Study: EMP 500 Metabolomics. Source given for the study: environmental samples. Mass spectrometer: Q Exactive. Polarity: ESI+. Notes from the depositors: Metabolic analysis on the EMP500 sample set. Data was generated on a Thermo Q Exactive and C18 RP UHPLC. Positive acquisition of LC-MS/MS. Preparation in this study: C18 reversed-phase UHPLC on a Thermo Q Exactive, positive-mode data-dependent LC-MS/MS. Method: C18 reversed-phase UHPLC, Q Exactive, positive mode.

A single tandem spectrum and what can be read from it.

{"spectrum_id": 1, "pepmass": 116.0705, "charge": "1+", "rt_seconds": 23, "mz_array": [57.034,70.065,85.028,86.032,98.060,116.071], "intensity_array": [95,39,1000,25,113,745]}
The ion is C5H10NO2+. Estimated probability 1.00.
Assigned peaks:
57.034 C3H5O+
85.028 C4H5O2+
98.060 C5H8NO+
116.071 C5H10NO2+ precursor
